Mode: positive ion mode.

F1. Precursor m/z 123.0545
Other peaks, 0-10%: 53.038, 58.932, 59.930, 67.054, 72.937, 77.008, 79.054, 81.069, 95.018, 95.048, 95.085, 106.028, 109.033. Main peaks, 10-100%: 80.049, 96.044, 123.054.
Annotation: [M+H]+ of C6H6N2O. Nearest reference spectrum Nicotinamide, NC(=O)c1cccnc1; the fit is partial, so an isomer is as likely. Ambiguous: Isonicotinamide (NC(=O)c1ccncc1) fits too. It comes off at 7.8 min.
Peak assignments: m/z 123.054 C6H7N2O+ precursor | m/z 106.028 C6H4NO+ loss of NH3 | m/z 96.044 C5H6NO+ loss of HCN | m/z 80.049 C5H6N+ loss of HNCO | m/z 53.038 C4H5+ loss of C2H2N2O

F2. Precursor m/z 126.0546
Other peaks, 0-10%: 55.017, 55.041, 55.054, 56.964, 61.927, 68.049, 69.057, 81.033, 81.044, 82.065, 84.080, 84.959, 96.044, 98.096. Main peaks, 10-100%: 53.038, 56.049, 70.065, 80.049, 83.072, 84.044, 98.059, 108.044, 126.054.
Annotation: C6H8NO2+; most likely C6H7NO2 as [M+H]+. No structure assigned. Confidence 0.77. It comes off at 7.9 min.
Structure candidates for C6H7NO2 [M+H]+, most likely first: 4-Aminocatechol, Nc1ccc(O)c(O)c1 12% | 4-iminocyclohexa-1,5-diene-1,3-diol, N=C1C=CC(O)=CC1O 4% | 3-aminobenzene-1,2-diol, Nc1cccc(O)c1O 3% | other 81%
Peak assignments: m/z 126.054 C6H8NO2+ precursor | m/z 108.044 C6H6NO+ loss of H2O | m/z 98.059 C5H8NO+ loss of CO | m/z 84.044 C4H6NO+ loss of C2H2O | m/z 82.065 C5H8N+ loss of CO2 | m/z 81.033 C5H5O+ loss of CH3NO | m/z 80.049 C5H6N+ loss of CH2O2 | m/z 70.065 C4H8N+ loss of C2O2 | m/z 68.049 C4H6N+ loss of C2H2O2 | m/z 56.049 C3H6N+ loss of C3H2O2 | m/z 55.054 C4H7+ loss of C2HNO2 | m/z 55.017 C3H3O+ loss of C3H5NO | m/z 53.038 C4H5+ loss of C2H3NO2

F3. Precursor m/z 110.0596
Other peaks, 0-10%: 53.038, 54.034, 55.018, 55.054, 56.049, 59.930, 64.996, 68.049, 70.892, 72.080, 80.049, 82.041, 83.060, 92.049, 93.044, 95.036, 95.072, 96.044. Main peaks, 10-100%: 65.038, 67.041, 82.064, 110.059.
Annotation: Ion formula C6H8NO+; adduct and structure open. Confidence 1.00. It comes off at 7.9 min.
Peak assignments: m/z 110.059 C6H8NO+ precursor | m/z 96.044 C5H6NO+ loss of CH2 | m/z 92.049 C6H6N+ loss of H2O | m/z 82.064 C5H8N+ loss of CO | m/z 80.049 C5H6N+ loss of CH2O | m/z 68.049 C4H6N+ loss of C2H2O | m/z 65.038 C5H5+ loss of CH3NO | m/z 56.049 C3H6N+ loss of C3H2O | m/z 55.054 C4H7+ loss of C2HNO | m/z 55.018 C3H3O+ loss of C3H5N | m/z 54.034 C3H4N+ loss of C3H4O | m/z 53.038 C4H5+ loss of C2H3NO

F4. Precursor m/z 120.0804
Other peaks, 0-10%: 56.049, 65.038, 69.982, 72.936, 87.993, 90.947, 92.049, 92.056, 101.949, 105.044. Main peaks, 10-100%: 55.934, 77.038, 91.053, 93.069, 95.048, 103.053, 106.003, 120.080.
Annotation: Ion formula C8H10N+; adduct and structure open. Possibly formed in the source. Confidence 0.99. It comes off at 7.9 min.
Peak assignments: m/z 120.080 C8H10N+ precursor | m/z 103.053 C8H7+ loss of NH3 | m/z 93.069 C7H9+ loss of HCN | m/z 92.049 C6H6N+ loss of C2H4 | m/z 91.053 C7H7+ loss of CH3N | m/z 77.038 C6H5+ loss of C2H5N | m/z 65.038 C5H5+ loss of C3H5N | m/z 56.049 C3H6N+ loss of C5H4

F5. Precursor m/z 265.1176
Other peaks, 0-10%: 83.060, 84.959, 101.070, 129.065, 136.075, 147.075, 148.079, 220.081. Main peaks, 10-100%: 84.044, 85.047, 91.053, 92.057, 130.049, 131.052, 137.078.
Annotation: C13H16N2O4, seen as [M+H]+; assigned to Phenylacetylglutamine, NC(=O)CCC(NC(=O)Cc1ccccc1)C(=O)O. Confidence 1.00. It comes off at 8.0 min.
Structure candidates for C13H16N2O4 [M+H]+, most likely first: Phenylacetylglutamine, NC(=O)CCC(NC(=O)Cc1ccccc1)C(=O)O 100% | other 0%
Peak assignments: m/z 147.075 C5H11N2O3+ | m/z 136.075 C8H10NO+ | m/z 130.049 C5H8NO3+ | m/z 129.065 C5H9N2O2+ | m/z 101.070 C4H9N2O+ | m/z 91.053 C7H7+ benzyl/tropylium | m/z 84.044 C4H6NO+ | m/z 83.060 C4H7N2+

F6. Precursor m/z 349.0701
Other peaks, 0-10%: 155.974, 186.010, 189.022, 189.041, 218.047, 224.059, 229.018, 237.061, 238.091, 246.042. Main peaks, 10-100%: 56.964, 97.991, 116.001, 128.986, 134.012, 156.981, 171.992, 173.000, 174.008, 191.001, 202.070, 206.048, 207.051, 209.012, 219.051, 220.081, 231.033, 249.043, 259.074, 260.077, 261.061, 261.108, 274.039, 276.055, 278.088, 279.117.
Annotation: No annotation. It comes off at 8.0 min.

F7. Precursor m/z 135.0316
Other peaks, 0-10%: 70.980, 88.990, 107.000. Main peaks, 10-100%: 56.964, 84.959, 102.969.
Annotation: No confident match or formula. It comes off at 8.0 min.

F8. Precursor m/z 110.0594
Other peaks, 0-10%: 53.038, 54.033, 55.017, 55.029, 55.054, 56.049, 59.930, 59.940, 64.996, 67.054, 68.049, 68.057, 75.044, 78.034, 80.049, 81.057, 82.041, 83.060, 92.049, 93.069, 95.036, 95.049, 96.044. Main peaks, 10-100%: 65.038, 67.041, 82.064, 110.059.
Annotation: Ion formula C6H8NO+; adduct and structure open. Confidence 1.00. It comes off at 8.1 min.
Peak assignments: m/z 110.059 C6H8NO+ precursor | m/z 96.044 C5H6NO+ loss of CH2 | m/z 92.049 C6H6N+ loss of H2O | m/z 82.064 C5H8N+ loss of CO | m/z 80.049 C5H6N+ loss of CH2O | m/z 78.034 C5H4N+ loss of CH4O | m/z 68.049 C4H6N+ loss of C2H2O | m/z 67.054 C5H7+ loss of HNCO | m/z 65.038 C5H5+ loss of CH3NO | m/z 56.049 C3H6N+ loss of C3H2O | m/z 55.054 C4H7+ loss of C2HNO | m/z 55.017 C3H3O+ loss of C3H5N | m/z 54.033 C3H4N+ loss of C3H4O | m/z 53.038 C4H5+ loss of C2H3NO

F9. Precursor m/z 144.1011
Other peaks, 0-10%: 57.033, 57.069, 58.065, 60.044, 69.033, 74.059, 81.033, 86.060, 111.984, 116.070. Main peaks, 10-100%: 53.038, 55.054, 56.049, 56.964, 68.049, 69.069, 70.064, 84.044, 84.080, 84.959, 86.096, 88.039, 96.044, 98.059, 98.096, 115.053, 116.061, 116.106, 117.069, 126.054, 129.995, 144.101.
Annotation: Ion formula C7H14NO2+; adduct and structure open. Confidence 0.99. It comes off at 8.1 min.
Peak assignments: m/z 144.101 C7H14NO2+ precursor | m/z 116.106 C6H14NO+ loss of CO | m/z 116.070 C5H10NO2+ loss of C2H4 | m/z 98.096 C6H12N+ loss of CH2O2 | m/z 98.059 C5H8NO+ loss of C2H6O | m/z 96.044 C5H6NO+ loss of C2H8O | m/z 88.039 C3H6NO2+ loss of C4H8 | m/z 86.096 C5H12N+ loss of C2H2O2 | m/z 86.060 C4H8NO+ loss of C3H6O | m/z 84.080 C5H10N+ loss of C2H4O2 | m/z 84.044 C4H6NO+ loss of C3H8O | m/z 81.033 C5H5O+ loss of C2H9NO | m/z 74.059 C3H8NO+ loss of C4H6O | m/z 70.064 C4H8N+ loss of C3H6O2 | m/z 69.069 C5H9+ loss of C2H5NO2 | m/z 69.033 C4H5O+ loss of C3H9NO | m/z 68.049 C4H6N+ loss of C3H8O2 | m/z 60.044 C2H6NO+ loss of C5H8O | m/z 58.065 C3H8N+ loss of C4H6O2 | m/z 57.069 C4H9+ loss of C3H5NO2 | m/z 57.033 C3H5O+ loss of C4H9NO | m/z 56.049 C3H6N+ loss of C4H8O2 | m/z 55.054 C4H7+ loss of C3H7NO2 | m/z 53.038 C4H5+ loss of C3H9NO2

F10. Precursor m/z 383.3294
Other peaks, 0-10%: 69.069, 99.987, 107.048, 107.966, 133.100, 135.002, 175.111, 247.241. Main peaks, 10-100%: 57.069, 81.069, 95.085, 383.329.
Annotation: Ion formula C27H43O+; adduct and structure open. Confidence 0.95. It comes off at 8.1 min.
Structure candidates for C27H42O [M+H]+, most likely first: CC(C)CCCC(C)C1CCC2C3CC=C4CC(O)C=CC4(C)C3=CCC12C 30% | 3,5-cholestadien-7-one, CC(C)CCCC(C)C1CCC2C3C(=O)C=C4C=CCCC4(C)C3CCC12C 27% | CC(C)CCCC(C)C1CCC2C3C(C=O)=C4C=CCCC4(C)C3CCC12C 5% | other 38%
Peak assignments: m/z 383.329 C27H43O+ precursor | m/z 247.241 C18H31+ | m/z 175.111 C12H15O+ | m/z 133.100 C10H13+ | m/z 107.048 C7H7O+ | m/z 95.085 C7H11+ | m/z 81.069 C6H9+ | m/z 69.069 C5H9+ | m/z 57.069 C4H9+

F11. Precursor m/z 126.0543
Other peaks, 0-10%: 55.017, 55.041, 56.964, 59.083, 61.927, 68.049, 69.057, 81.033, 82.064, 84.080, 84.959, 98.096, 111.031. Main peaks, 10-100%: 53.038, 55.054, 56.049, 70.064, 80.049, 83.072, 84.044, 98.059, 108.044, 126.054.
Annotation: Ion formula C6H8NO2+; adduct and structure open. Confidence 1.00. It comes off at 8.1 min.
Peak assignments: m/z 126.054 C6H8NO2+ precursor | m/z 108.044 C6H6NO+ loss of H2O | m/z 98.059 C5H8NO+ loss of CO | m/z 84.044 C4H6NO+ loss of C2H2O | m/z 82.064 C5H8N+ loss of CO2 | m/z 81.033 C5H5O+ loss of CH3NO | m/z 80.049 C5H6N+ loss of CH2O2 | m/z 70.064 C4H8N+ loss of C2O2 | m/z 68.049 C4H6N+ loss of C2H2O2 | m/z 56.049 C3H6N+ loss of C3H2O2 | m/z 55.054 C4H7+ loss of C2HNO2 | m/z 55.017 C3H3O+ loss of C3H5NO | m/z 53.038 C4H5+ loss of C2H3NO2

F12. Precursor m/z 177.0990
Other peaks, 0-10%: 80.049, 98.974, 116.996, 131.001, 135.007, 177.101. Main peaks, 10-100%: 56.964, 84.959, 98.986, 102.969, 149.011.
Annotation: No confident match or formula. It comes off at 8.1 min.

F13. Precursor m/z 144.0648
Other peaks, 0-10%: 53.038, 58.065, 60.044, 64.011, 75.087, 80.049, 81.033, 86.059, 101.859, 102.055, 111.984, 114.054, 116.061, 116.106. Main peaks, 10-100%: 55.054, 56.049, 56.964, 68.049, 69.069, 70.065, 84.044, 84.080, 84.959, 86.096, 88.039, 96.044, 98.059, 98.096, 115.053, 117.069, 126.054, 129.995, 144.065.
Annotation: Ion formula C6H10NO3+; adduct and structure open. Confidence 0.98. It comes off at 8.1 min.
Peak assignments: m/z 144.065 C6H10NO3+ precursor | m/z 126.054 C6H8NO2+ loss of H2O | m/z 114.054 C5H8NO2+ loss of CH2O | m/z 102.055 C4H8NO2+ loss of C2H2O | m/z 98.059 C5H8NO+ loss of CH2O2 | m/z 96.044 C5H6NO+ loss of CH4O2 | m/z 88.039 C3H6NO2+ loss of C3H4O | m/z 86.059 C4H8NO+ loss of C2H2O2 | m/z 84.044 C4H6NO+ loss of C2H4O2 | m/z 81.033 C5H5O+ loss of CH5NO2 | m/z 80.049 C5H6N+ loss of CH2O2 + H2O | m/z 70.065 C4H8N+ loss of C2H2O3 | m/z 69.069 C5H9+ loss of CHNO3 | m/z 68.049 C4H6N+ loss of C2H4O3 | m/z 60.044 C2H6NO+ loss of C4H4O2 | m/z 58.065 C3H8N+ loss of C3H2O3 | m/z 56.049 C3H6N+ loss of C3H4O3 | m/z 55.054 C4H7+ loss of C2H3NO3 | m/z 53.038 C4H5+ loss of C2H5NO3

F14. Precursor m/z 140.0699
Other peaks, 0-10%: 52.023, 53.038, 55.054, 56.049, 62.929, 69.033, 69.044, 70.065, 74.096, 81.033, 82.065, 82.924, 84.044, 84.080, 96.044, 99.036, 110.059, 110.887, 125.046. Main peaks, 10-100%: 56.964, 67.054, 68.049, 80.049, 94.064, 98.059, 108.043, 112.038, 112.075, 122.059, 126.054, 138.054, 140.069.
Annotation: Ion formula C7H10NO2+; adduct and structure open. Confidence 1.00. It comes off at 8.1 min.
Structure candidates, most likely first: deferiprone, Cc1c(O)c(=O)ccn1C as [M+H]+ 7% | 5-(hydroxymethyl)-1-methylpyrrole-2-carbaldehyde, Cn1c(C=O)ccc1CO as [M+H]+ 6% | 1,4-dimethylpyridin-1-ium-2,3-diol, Cc1cc[n+](C)c(O)c1O as [M+H]+ 3% | other 84%
Peak assignments: m/z 140.069 C7H10NO2+ precursor | m/z 126.054 C6H8NO2+ loss of CH2 | m/z 122.059 C7H8NO+ loss of H2O | m/z 112.075 C6H10NO+ loss of CO | m/z 112.038 C5H6NO2+ loss of C2H4 | m/z 110.059 C6H8NO+ loss of CH2O | m/z 108.043 C6H6NO+ loss of CH4O | m/z 98.059 C5H8NO+ loss of C2H2O | m/z 96.044 C5H6NO+ loss of C2H4O | m/z 94.064 C6H8N+ loss of CH2O2 | m/z 84.080 C5H10N+ loss of C2O2 | m/z 84.044 C4H6NO+ loss of C3H4O | m/z 82.065 C5H8N+ loss of C2H2O2 | m/z 81.033 C5H5O+ loss of C2H5NO | m/z 80.049 C5H6N+ loss of C2H4O2 | m/z 70.065 C4H8N+ loss of C3H2O2 | m/z 69.033 C4H5O+ loss of C3H5NO | m/z 68.049 C4H6N+ loss of C3H4O2 | m/z 67.054 C5H7+ loss of C2H3NO2 | m/z 56.049 C3H6N+ loss of C4H4O2 | m/z 55.054 C4H7+ loss of C3H3NO2 | m/z 53.038 C4H5+ loss of C3H5NO2

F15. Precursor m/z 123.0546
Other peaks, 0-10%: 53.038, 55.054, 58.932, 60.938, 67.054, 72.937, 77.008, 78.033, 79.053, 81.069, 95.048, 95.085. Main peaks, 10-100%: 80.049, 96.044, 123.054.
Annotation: Level 3: C6H6N2O | [M+H]+ | Nicotinamide or isomer | c1ccncc1C(N)=O. It comes off at 8.1 min.
Peak assignments: m/z 123.054 C6H7N2O+ precursor | m/z 96.044 C5H6NO+ loss of HCN | m/z 80.049 C5H6N+ loss of HNCO | m/z 78.033 C5H4N+ loss of CH3NO | m/z 53.038 C4H5+ loss of C2H2N2O

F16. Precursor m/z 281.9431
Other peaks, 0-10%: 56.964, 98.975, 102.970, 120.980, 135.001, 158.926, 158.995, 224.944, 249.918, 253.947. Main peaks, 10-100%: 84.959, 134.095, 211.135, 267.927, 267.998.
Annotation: Unknown. It comes off at 8.1 min.

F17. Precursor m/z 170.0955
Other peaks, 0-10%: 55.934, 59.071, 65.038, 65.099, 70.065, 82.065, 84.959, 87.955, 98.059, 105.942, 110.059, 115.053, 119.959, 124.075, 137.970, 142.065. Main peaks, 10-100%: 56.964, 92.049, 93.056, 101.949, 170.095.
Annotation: Ion formula C12H12N+; adduct and structure open. Class: Benzene and substituted derivatives. Confidence 1.00. It comes off at 8.1 min.
Peak assignments: m/z 170.095 C12H12N+ precursor | m/z 142.065 C10H8N+ loss of C2H4 | m/z 115.053 C9H7+ loss of C3H5N | m/z 93.056 C6H7N+• | m/z 92.049 C6H6N+ loss of C6H6 | m/z 82.065 C5H8N+ loss of C7H4 | m/z 70.065 C4H8N+ | m/z 65.038 C5H5+

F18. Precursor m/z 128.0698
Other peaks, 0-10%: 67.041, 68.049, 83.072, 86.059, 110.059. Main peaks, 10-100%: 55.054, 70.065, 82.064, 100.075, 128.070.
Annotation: Ion formula C6H10NO2+; adduct and structure open. Confidence 0.99. It comes off at 8.1 min.
Peak assignments: m/z 128.070 C6H10NO2+ precursor | m/z 100.075 C5H10NO+ loss of CO | m/z 82.064 C5H8N+ loss of CH2O2 | m/z 70.065 C4H8N+ loss of C2H2O2 | m/z 55.054 C4H7+ loss of C2H3NO2

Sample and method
Source: Homo sapiens
Mass spectrometer: Orbitrap Fusion Lumos
Sample: extract: cold ethanol protein precipitation; material: plasma (NIST SRM 1950); method: C18 HSS T3, positive mode
Title: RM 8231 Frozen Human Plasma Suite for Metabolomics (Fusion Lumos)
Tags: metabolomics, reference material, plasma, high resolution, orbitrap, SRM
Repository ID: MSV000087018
